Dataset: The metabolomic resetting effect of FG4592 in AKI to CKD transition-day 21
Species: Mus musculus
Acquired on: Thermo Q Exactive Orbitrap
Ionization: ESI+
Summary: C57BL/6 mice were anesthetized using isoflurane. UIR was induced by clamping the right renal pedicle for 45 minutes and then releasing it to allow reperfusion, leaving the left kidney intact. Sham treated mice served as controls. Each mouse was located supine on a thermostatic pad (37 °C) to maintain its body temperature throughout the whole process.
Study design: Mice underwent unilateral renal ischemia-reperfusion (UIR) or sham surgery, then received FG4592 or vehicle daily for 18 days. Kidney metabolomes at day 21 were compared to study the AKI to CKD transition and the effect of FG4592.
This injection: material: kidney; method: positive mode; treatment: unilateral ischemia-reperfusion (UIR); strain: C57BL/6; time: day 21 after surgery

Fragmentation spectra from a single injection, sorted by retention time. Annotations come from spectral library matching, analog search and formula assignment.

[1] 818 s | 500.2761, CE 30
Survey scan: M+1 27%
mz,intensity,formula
57.071,191,C4H9+
62.061,999,C2H8NO+
67.055,241,C5H7+
69.070,169,C5H9+
79.055,285,C6H7+
81.070,369,C6H9+
91.055,278,C7H7+
93.070,350,C7H9+
95.086,304,C7H11+
98.984,211,H4O4P+
105.070,233,C8H9+
107.085,235,C8H11+
117.070,233,C9H9+
119.086,298,C9H11+
121.101,262,C9H13+
129.055,180,C6H9O3+
131.085,372,C10H11+
133.101,165,C10H13+
145.101,222,C11H13+
184.073,218,C5H15NO4P+
328.263,192,C22H34NO+
359.258,254,C23H35O3+
-> Composition C25H43NO7P+; not identified further. Likely class: Glycerophospholipids. (p = 1.00)

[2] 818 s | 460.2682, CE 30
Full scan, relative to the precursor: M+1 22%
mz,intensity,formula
69.034,45,C4H5O+
107.086,30,
119.086,999,C9H11+
120.089,41,
129.054,36,
135.080,319,C9H11O+
147.065,31,
270.279,24,
-> Precursor ion composition C26H38NO6+; no structure assigned.

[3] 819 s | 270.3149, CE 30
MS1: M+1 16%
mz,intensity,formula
57.071,11,C4H9+
69.070,6,C5H9+
71.086,10,C5H11+
85.102,6,C6H13+
95.086,6,
203.103,5,
215.106,7,
228.232,5,
270.315,999,precursor
-> Composition C18H40N+; not identified further. Likely class: Organonitrogen compounds. (p = 1.00)

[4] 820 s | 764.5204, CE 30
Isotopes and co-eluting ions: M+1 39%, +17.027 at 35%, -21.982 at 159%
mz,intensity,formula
57.071,132,C4H9+
67.055,332,C5H7+
69.070,190,C5H9+
79.055,160,C6H7+
81.070,410,C6H9+
83.086,220,C6H11+
91.055,188,C7H7+
93.070,202,C7H9+
95.086,451,C7H11+
97.101,135,C7H13+
105.070,170,C8H9+
107.086,158,C8H11+
109.101,258,C8H13+
119.086,232,C9H11+
121.101,174,C9H13+
133.101,195,C10H13+
184.073,999,
185.077,123,
236.148,128,
337.273,320,C21H37O3+
500.394,267,
623.502,118,
-> Composition C41H76NNaO8P+; not identified further. Likely class: Glycerophospholipids. This ion alone may not settle the call. (p = 0.98)

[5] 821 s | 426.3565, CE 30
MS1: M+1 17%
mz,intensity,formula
60.081,141,C3H10N+
71.086,20,
85.029,999,C4H5O2+
86.032,24,
95.086,25,
144.102,36,
184.073,34,
265.252,21,
367.282,26,
426.357,208,precursor
-> Composition C25H48NO4+; not identified further. Likely class: Fatty Acyls. (p = 1.00)

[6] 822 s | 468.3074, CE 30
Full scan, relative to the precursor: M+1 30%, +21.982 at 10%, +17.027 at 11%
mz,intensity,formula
60.081,25,
86.097,104,C5H12N+
104.107,764,C5H14NO+
125.000,25,
184.073,999,C5H15NO4P+
185.077,30,
205.987,24,
285.242,40,C17H33O3+
450.297,42,
468.308,27,precursor
-> Lipid: LPC 14:0 (C22H46NO7P, [M+H]+).

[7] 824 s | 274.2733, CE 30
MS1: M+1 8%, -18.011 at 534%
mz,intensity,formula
57.071,16,C4H9+
70.066,6,
71.086,19,C5H11+
81.070,9,C6H9+
83.086,18,C6H11+
88.076,26,
91.055,6,
95.086,6,C7H11+
102.092,5,
105.070,8,
106.086,37,
119.085,6,
121.101,6,C9H13+
122.924,9,
126.127,17,
133.102,10,
161.132,5,
187.002,8,
191.142,6,
212.238,6,C14H30N+ (C2H6O2 lost)
256.263,29,
274.274,999,precursor
-> Composition C16H36NO2+; not identified further. Likely class: Fatty Acyls. (p = 1.00)

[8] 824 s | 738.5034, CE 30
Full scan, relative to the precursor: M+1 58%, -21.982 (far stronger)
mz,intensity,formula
57.071,170,C4H9+
67.055,136,C5H7+
69.070,108,C5H9+
71.086,140,C5H11+
74.097,154,C4H12N+
81.070,257,C6H9+
83.086,120,C6H11+
85.102,123,C6H13+
95.086,349,C7H11+
109.101,196,C8H13+
118.050,149,C4H8NO3+
120.966,900,
164.008,999,C2H8NNaO4P+
184.073,862,
236.149,341,C10H22NO5+
313.273,295,
456.368,143,C26H50NO5+
474.378,435,
500.392,271,
575.501,346,C35H68NaO4+
597.485,497,C37H66NaO4+
598.488,118,
-> Composition C39H74NNaO8P+; not identified further. Likely class: Glycerophospholipids. This ion alone may not settle the call. (p = 0.95)

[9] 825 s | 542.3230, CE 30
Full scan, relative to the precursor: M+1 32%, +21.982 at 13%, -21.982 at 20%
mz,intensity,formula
60.081,34,
86.097,147,C5H12N+
104.107,765,C5H14NO+
105.111,27,
125.000,33,
184.073,999,C5H15NO4P+
185.077,30,
524.315,26,
-> [M+H]+ of LPC 20:5, C28H48NO7P (rule-based lipid annotation). Double-bond position and branching are not determined.

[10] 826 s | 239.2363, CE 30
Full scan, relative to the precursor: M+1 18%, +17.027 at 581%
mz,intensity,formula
55.055,91,C4H7+
57.071,999,C4H9+
67.055,194,C5H7+
69.070,198,C5H9+
71.086,778,C5H11+
72.081,22,
81.070,345,C6H9+
83.086,270,C6H11+
85.102,356,C6H13+
89.060,32,
95.086,535,C7H11+
97.101,113,C7H13+
109.101,249,C8H13+
123.117,72,C9H15+
131.085,30,
132.089,58,
198.185,129,
221.095,30,
-> Composition C16H31O+; not identified further. Likely class: Fatty Acyls. (p = 1.00)

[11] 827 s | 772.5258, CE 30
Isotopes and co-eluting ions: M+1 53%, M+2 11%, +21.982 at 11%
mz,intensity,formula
67.055,232,C5H7+
69.070,81,C5H9+
79.055,171,C6H7+
81.070,217,C6H9+
91.055,162,C7H7+
93.070,242,C7H9+
95.086,224,C7H11+
105.070,120,C8H9+
107.086,119,C8H11+
109.101,84,C8H13+
117.070,59,C9H9+
119.086,145,C9H11+
121.101,100,C9H13+
131.085,105,C10H11+
133.101,93,C10H13+
145.101,83,C11H13+
159.117,54,C12H15+
184.073,999,C5H15NO4P+
195.003,132,
290.283,76,
385.273,255,C18H42O6P+
388.260,100,
-> Composition C45H75NO7P+; not identified further. Likely class: Glycerophospholipids. (p = 0.99)

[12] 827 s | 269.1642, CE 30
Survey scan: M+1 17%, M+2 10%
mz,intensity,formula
72.045,221,C3H6NO+
91.055,999,C7H7+
92.058,40,
101.071,46,C4H9N2O+
136.112,120,C9H14N+
181.101,89,C14H13+ (C3H8N2O lost)
228.232,33,
269.165,21,precursor
-> C17H21N2O+; most likely C17H20N2O as [M+H]+. No structure assigned. Likely class: Benzene and substituted derivatives. (p = 0.91).
Candidates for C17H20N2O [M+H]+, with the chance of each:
- 1,1-dibenzyl-3,3-dimethylurea, CN(C)C(=O)N(Cc1ccccc1)Cc1ccccc1, p=48%
- other, p=52%

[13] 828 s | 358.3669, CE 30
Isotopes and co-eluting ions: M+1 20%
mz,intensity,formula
70.066,6,
88.076,17,
106.086,27,
340.357,30,C22H46NO+ (H2O lost)
358.367,999,precursor
-> Composition C22H48NO2+; not identified further. (p = 1.00)

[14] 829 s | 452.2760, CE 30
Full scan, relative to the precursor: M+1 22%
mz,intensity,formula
57.071,26,
60.082,25,
62.061,200,C2H8NO+
67.055,23,
69.070,56,C5H9+
81.070,50,C6H9+
83.086,58,C6H11+
85.029,140,C4H5O2+
95.086,50,C7H11+
97.101,52,C7H13+
109.101,22,
111.117,21,
121.101,38,
123.117,25,
135.116,31,
155.010,86,C3H8O5P+
237.221,38,
280.264,83,C18H34NO+
280.299,189,C19H38N+
298.309,86,
311.257,999,
312.261,103,
-> Level 3: LPE 16:1 | C21H42NO7P | [M+H]+.

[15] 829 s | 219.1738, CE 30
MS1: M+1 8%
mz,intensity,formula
57.071,6,C4H9+
90.055,25,
102.091,5,
105.070,6,C8H9+
107.086,6,C8H11+
109.101,5,C8H13+
121.101,13,C9H13+ (C6H10O lost)
135.117,6,C10H15+ (C5H8O lost)
155.933,18,
155.974,14,
161.132,13,C12H17+ (C3H6O lost)
173.944,5,
178.099,10,
201.127,5,
201.164,11,C15H21+ (H2O lost)
202.107,11,
203.143,74,C14H19O+ (CH4 lost)
204.147,5,
219.174,999,precursor
-> Composition C15H23O+; not identified further. (p = 0.96).
Candidates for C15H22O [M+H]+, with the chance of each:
- beta-Sinensal, C=CC(=C)CCC=C(C)CCC=C(C)C=O, p=19%
- other, p=81%

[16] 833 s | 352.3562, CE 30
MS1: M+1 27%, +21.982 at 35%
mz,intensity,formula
57.071,11,
58.066,319,C3H8N+
59.074,57,
60.081,38,C3H10N+
67.055,8,
69.070,10,
71.086,7,
81.070,16,C6H9+
83.086,13,C6H11+
93.070,7,
95.086,19,C7H11+
97.101,8,
107.086,6,
109.101,13,C8H13+
121.101,9,
184.073,12,
306.905,7,
312.326,19,C20H42NO+ (C3H4 lost)
352.357,999,precursor
-> Composition C23H46NO+; not identified further. (p = 0.99).
Candidates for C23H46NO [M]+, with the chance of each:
- CCCCCCCCC=CCCCCCCCCC(=O)C[N+](C)(C)C (in silico), p=8%
- trimethyl-[(Z)-3-oxoicos-11-en-2-yl]azanium, CCCCCCCCC=CCCCCCCCC(=O)C(C)[N+](C)(C)C, p=4%
- other, p=88%

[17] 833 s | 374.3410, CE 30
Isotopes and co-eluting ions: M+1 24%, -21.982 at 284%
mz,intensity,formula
57.071,66,C4H9+
69.070,21,
71.086,58,C5H11+
81.070,22,
83.086,21,
85.101,21,
88.076,22,
91.055,999,C7H7+
92.058,26,
95.086,70,C7H11+
122.081,33,
283.261,59,
312.326,149,
326.341,102,
356.352,32,
360.080,20,
-> Composition C25H44NO+; not identified further. Likely class: Fatty Acyls. (p = 1.00)

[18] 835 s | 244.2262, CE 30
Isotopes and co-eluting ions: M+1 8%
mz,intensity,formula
57.071,130,C4H9+
62.061,999,C2H8NO+
71.086,83,C5H11+
85.102,62,C6H13+
95.086,70,C7H11+
109.101,55,C8H13+
112.050,34,
113.035,31,
180.955,39,
226.180,39,
226.216,52,C14H28NO+ (H2O lost)
227.200,97,C14H27O2+ (NH3 lost)
244.227,47,precursor
-> N-lauroylethanolamine, CCCCCCCCCCCC(=O)NCCO or a close isomer (C14H29NO2, [M+H]+). Likely class: Organonitrogen compounds. (p = 0.92).
Candidates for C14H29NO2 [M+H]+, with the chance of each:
- N-lauroylethanolamine, CCCCCCCCCCCC(=O)NCCO, p=92%
- other, p=8%

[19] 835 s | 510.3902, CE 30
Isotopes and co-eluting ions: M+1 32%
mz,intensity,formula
60.081,26,C3H10N+
86.097,89,C5H12N+
104.107,999,C5H14NO+
105.110,26,
125.000,44,C2H6O4P+
184.073,584,C5H15NO4P+
339.289,27,
510.395,32,precursor
-> LPC O-18:0, C26H56NO6P, [M+H]+ (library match). Compound class: ether lysophosphatidylcholine.

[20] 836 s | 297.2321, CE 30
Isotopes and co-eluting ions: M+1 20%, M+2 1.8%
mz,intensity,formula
57.071,54,C4H9+
71.086,67,C5H11+
184.099,999,C12H12N2+•
185.107,286,C12H13N2+
197.107,300,C13H13N2+
198.110,81,
256.263,209,
257.266,20,
297.231,143,precursor
-> C20H29N2+; most likely C20H28N2 as [M+H]+. No structure assigned. Likely class: Organonitrogen compounds. (p = 0.99)

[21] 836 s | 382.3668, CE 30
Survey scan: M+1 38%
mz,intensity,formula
55.055,132,C4H7+
62.061,999,C2H8NO+
81.070,29,
83.086,166,C6H11+
95.086,26,
101.060,35,
109.101,39,
126.128,34,
283.263,799,C18H35O2+ (C6H13N lost)
284.265,70,
300.289,249,C18H38NO2+ (C6H10 lost)
301.292,33,
308.900,29,
336.895,34,
382.367,57,precursor
-> Lipid: NAE 22:1 (C24H47NO2, [M+H]+).

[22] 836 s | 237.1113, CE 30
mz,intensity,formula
95.049,274,C6H7O+
107.086,50,C8H11+
119.049,836,C8H7O+
120.053,39,
121.101,52,C9H13+
123.080,67,C8H11O+
125.964,46,
131.085,540,C10H11+
143.974,68,
149.059,108,C9H9O2+ (C4H8O2 lost)
149.961,43,
161.132,46,
167.070,999,C9H11O3+ (C4H6O lost)
167.972,50,
168.073,206,
172.977,297,
173.977,36,
190.988,204,
195.101,191,C11H15O3+ (C2H2O lost)
196.105,45,
201.163,35,
222.139,36,
-> Composition C13H17O4+; not identified further. (p = 0.92)

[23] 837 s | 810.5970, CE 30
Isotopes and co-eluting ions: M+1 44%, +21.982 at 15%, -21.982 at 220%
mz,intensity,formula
86.097,84,C5H12N+
146.981,44,
184.073,999,C5H15NO4P+
185.076,39,
-> C46H85NO8P+; most likely C46H84NO8P as [M+H]+. No structure assigned. Likely class: Glycerophospholipids. (p = 0.93)

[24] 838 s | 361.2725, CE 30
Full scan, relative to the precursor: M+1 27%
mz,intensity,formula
55.055,301,C4H7+
57.034,381,C3H5O+
67.055,999,C5H7+
69.070,525,C5H9+
79.055,701,C6H7+
81.070,940,C6H9+
83.086,209,C6H11+
91.054,828,C7H7+
93.070,926,C7H9+
95.086,841,C7H11+
97.065,212,C6H9O+
105.070,563,C8H9+
107.086,502,C8H11+
109.101,304,C8H13+
117.070,245,C9H9+
119.085,818,C9H11+
121.101,451,C9H13+
129.054,501,C6H9O3+
131.085,300,C10H11+
133.101,450,C10H13+
135.117,201,C10H15+
147.117,186,C11H15+
-> Composition C23H37O3+; not identified further. (p = 1.00)

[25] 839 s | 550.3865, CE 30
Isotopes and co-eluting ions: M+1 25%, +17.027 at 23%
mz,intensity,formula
57.071,91,C4H9+
60.081,27,
69.071,37,
71.086,87,C5H11+
81.070,58,C6H9+
83.086,53,C6H11+
85.102,51,C6H13+
86.097,108,C5H12N+
95.086,70,C7H11+
97.101,29,
104.107,723,C5H14NO+
105.110,38,
109.101,45,C8H13+
123.117,40,
125.000,22,
184.073,999,C5H15NO4P+
185.077,55,
205.158,25,
532.375,32,
550.382,20,precursor
-> [M+H]+ of LPC 20:1, C28H56NO7P (rule-based lipid annotation).

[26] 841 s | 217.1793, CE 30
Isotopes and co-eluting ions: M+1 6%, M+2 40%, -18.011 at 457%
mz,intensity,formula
55.055,55,C4H7+
57.071,49,C4H9+
69.070,862,C5H9+
71.086,49,C5H11+
74.097,65,
81.034,39,
100.112,46,
111.117,999,C8H15+
123.024,45,
128.070,60,
135.926,151,
153.936,726,
155.071,37,
159.116,37,
171.116,61,
171.948,206,
174.127,39,
175.131,162,
176.953,164,
198.112,39,
199.112,37,
200.128,176,
-> C12H25O3+; most likely C12H24O3 as [M+H]+. No structure assigned. (p = 0.98)
